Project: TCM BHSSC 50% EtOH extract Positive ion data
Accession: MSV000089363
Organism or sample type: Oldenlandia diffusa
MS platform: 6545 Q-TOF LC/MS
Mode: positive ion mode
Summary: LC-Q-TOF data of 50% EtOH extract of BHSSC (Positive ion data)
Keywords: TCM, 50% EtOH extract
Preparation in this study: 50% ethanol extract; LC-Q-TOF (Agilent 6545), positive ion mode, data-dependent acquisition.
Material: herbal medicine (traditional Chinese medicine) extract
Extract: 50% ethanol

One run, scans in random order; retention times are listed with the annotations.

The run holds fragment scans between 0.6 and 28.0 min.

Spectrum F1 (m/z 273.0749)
1) 101.021 [158]
2) 103.052 [651] (C8H7+)
3) 105.034 [306] (C7H5O+)
4) 105.069 [271] (C8H9+)
5) 107.049 [110] (C7H7O+)
6) 110.035 [246]
7) 115.053 [756] (C9H7+)
8) 116.070 [125]
9) 120.044 [156]
10) 120.059 [125]
11) 121.027 [701] (C7H5O2+)
12) 125.058 [131] (C7H9O2+)
13) 127.054 [132] (C10H7+)
14) 128.061 [965]
15) 129.068 [280]
16) 131.050 [768] (C9H7O+)
17) 143.049 [419] (C10H7O+)
18) 143.084 [590] (C11H11+)
19) 149.022 [999] (C8H5O3+)
20) 151.054 [225] (C12H7+)
21) 152.059 [675]
22) 153.069 [388] (C12H9+)
23) 155.084 [157] (C12H11+)
24) 156.057 [119]
25) 157.064 [260] (C11H9O+)
26) 159.042 [184] (C10H7O2+)
27) 167.059 [199]
28) 171.078 [247] (C12H11O+)
29) 173.058 [117] (C11H9O2+)
30) 181.065 [363] (C13H9O+ loss of C2H4O4)
31) 183.041 [113]
32) 187.037 [388] (C11H7O3+ loss of C4H6O2)
33) 195.091 [486]
34) 199.075 [145] (C13H11O2+ loss of C2H2O3)
35) 209.060 [251] (C14H9O2+ loss of CH2O2 + H2O)
36) 213.052 [191] (C13H9O3+ loss of C2H4O2)
Spectrum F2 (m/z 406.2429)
1) 105.070 [527] (C8H9+)
2) 107.049 [108] (C7H7O+)
3) 107.085 [639] (C8H11+)
4) 109.064 [155] (C7H9O+)
5) 109.101 [390] (C8H13+)
6) 111.078 [124]
7) 119.046 [88]
8) 119.084 [273] (C9H11+)
9) 121.027 [156] (C7H5O2+)
10) 121.065 [460] (C8H9O+)
11) 121.101 [324] (C9H13+)
12) 123.117 [59] (C9H15+)
13) 131.046 [118]
14) 131.085 [242] (C10H11+)
15) 133.065 [69] (C9H9O+)
16) 133.101 [999] (C10H13+)
17) 133.980 [70]
18) 135.079 [205] (C9H11O+)
19) 135.118 [129]
20) 137.096 [122] (C9H13O+)
21) 145.100 [77] (C11H13+)
22) 147.117 [119] (C11H15+)
23) 149.059 [422] (C9H9O2+)
24) 149.093 [56]
25) 149.132 [319] (C11H17+)
26) 151.111 [93] (C10H15O+)
27) 153.088 [56]
28) 158.108 [123]
29) 159.043 [345] (C10H7O2+)
30) 163.147 [57] (C12H19+)
31) 167.141 [131]
32) 173.132 [158] (C13H17+)
33) 175.149 [67] (C13H19+)
34) 177.053 [108] (C10H9O3+)
35) 190.134 [86]
36) 191.141 [58] (C13H19O+)
Spectrum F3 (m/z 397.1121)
1) 103.054 [91] (C8H7+)
2) 119.049 [317] (C8H7O+)
3) 122.057 [94]
4) 129.035 [55]
5) 131.047 [48]
6) 131.067 [51]
7) 137.078 [46]
8) 146.028 [46]
9) 147.044 [433] (C9H7O2+)
10) 149.021 [54] (C8H5O3+)
11) 154.077 [53]
12) 157.026 [54]
13) 159.043 [77] (C10H7O2+)
14) 161.072 [55]
15) 173.056 [55]
16) 175.039 [999] (C10H7O3+)
17) 189.054 [68] (C11H9O3+)
18) 203.021 [43]
Spectrum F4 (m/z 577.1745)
1) 109.028 [59] (C6H5O2+)
2) 119.048 [301] (C8H7O+)
3) 127.038 [71] (C6H7O3+)
4) 133.064 [44] (C9H9O+)
5) 147.044 [999] (C9H7O2+)
6) 173.056 [41]
7) 175.038 [341] (C10H7O3+)
8) 188.070 [168]
9) 337.088 [44] (C16H17O8+)
10) 445.217 [52]
Spectrum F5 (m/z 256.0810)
1) 106.029 [122] (C6H4NO+)
2) 107.085 [75] (C8H11+)
3) 119.069 [68] (C5H11O3+)
4) 124.039 [999] (C6H6NO2+)
5) 134.056 [153]
6) 136.933 [52]
7) 140.049 [53] (C10H6N+)
8) 145.976 [54]
Spectrum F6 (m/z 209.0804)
1) 102.045 [50]
2) 103.053 [999] (C8H7+)
3) 105.066 [49]
4) 107.085 [45] (C8H11+)
5) 109.064 [114] (C7H9O+)
6) 115.054 [47] (C9H7+ loss of C2H6O4)
7) 119.048 [103] (C8H7O+ loss of C3H6O3)
8) 120.079 [87]
9) 126.045 [56]
10) 129.031 [89]
11) 131.047 [493] (C9H7O+ loss of C2H6O3)
12) 150.087 [50]
13) 150.112 [42]
Spectrum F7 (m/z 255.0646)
1) 101.037 [60] (C8H5+)
2) 103.053 [353] (C8H7+)
3) 105.033 [178] (C7H5O+)
4) 105.070 [79]
5) 115.054 [135] (C9H7+)
6) 117.069 [92]
7) 127.053 [59] (C10H7+)
8) 128.061 [380]
9) 129.070 [79]
10) 131.048 [259] (C9H7O+)
11) 135.046 [43]
12) 143.085 [114]
13) 151.051 [55]
14) 152.062 [999]
15) 153.070 [158] (C12H9+)
16) 157.031 [48]
17) 157.064 [206] (C11H9O+ loss of C4H2O3)
18) 159.040 [48]
19) 161.057 [53]
20) 168.059 [101]
21) 171.079 [84] (C12H11O+ loss of C3O3)
22) 181.064 [121] (C13H9O+ loss of C2H2O3)
23) 183.046 [42]
24) 187.040 [110]
25) 195.092 [70]
26) 213.053 [51] (C13H9O3+ loss of C2H2O)
Spectrum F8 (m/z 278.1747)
1) 107.085 [50] (C8H11+)
2) 131.047 [51]
3) 132.081 [142] (C9H10N+)
4) 133.087 [120]
5) 146.095 [57] (C10H12N+)
6) 148.073 [65]
7) 148.112 [999] (C10H14N+)
8) 232.170 [171] (C15H22NO+ loss of CH2O2)
9) 278.174 [44] (precursor)
Spectrum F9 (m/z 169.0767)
1) 115.053 [999] (C9H7+ loss of C2H2N2)
2) 116.049 [52] (C8H6N+ loss of C3H3N)
3) 140.049 [95] (C10H6N+ loss of CH3N)
4) 141.057 [107]
5) 142.065 [51] (C10H8N+ loss of HCN)
6) 169.075 [75] (precursor)
Spectrum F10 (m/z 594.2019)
1) 119.049 [194] (C8H7O+)
2) 123.045 [71] (C7H7O2+)
3) 147.043 [596] (C9H7O2+)
4) 149.056 [58]
5) 175.039 [999] (C10H7O3+)
6) 193.049 [115] (C10H9O4+)
7) 235.060 [73] (C12H11O5+)

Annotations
F1 (273.0749): Ion C15H13O5+, likely [M+H]+ of C15H12O5; structure open. Estimated probability 0.93. tR 3.46 min.
F2 (406.2429): Ion C19H36NO8+, likely [M+NH4]+ of C19H32O8; structure open. tR 3.52 min.
F3 (397.1121): The ion is C18H21O10+. Estimated probability 0.97. tR 2.41 min.
F4 (577.1745): The ion is C24H33O16+. tR 2.17 min.
F5 (256.0810): Ion C11H14NO6+, likely [M+H]+ of C11H13NO6; structure open. Estimated probability 0.82. tR 1.18 min.
Chance of each structure for C11H13NO6 [M+H]+: 0.46 ribosylnicotinic acid, O=C([O-])c1ccc[n+](C2OC(CO)C(O)C2O)c1; 0.14 O=C(OC1OC(CO)C(O)C1O)c1cccnc1; 0.05 O=C([O-])c1ccc[n+](C2OCC(O)C(O)C2O)c1; 0.35 other
F6 (209.0804): The ion is C11H13O4+. Estimated probability 1.00. tR 2.20 min.
F7 (255.0646): Ion C15H11O4+, likely [M+H]+ of C15H10O4; structure open. Estimated probability 0.94. tR 3.48 min.
F8 (278.1747): Ion C16H24NO3+, likely [M+H]+ of C16H23NO3; structure open. tR 3.40 min.
F9 (169.0767): Ion C11H9N2+, likely [M+H]+ of C11H8N2; structure open. Estimated probability 0.90. tR 3.55 min.
Chance of each structure for C11H8N2 [M+H]+: 0.06 Norharman, c1ccc2c(c1)[nH]c1cnccc12; 0.05 Carboline, c1ccc2c(c1)[nH]c1ncccc12; 0.89 other
F10 (594.2019): Ion C24H36NO16+, likely [M+NH4]+ of C24H32O16; structure open. Estimated probability 0.91. tR 2.81 min.
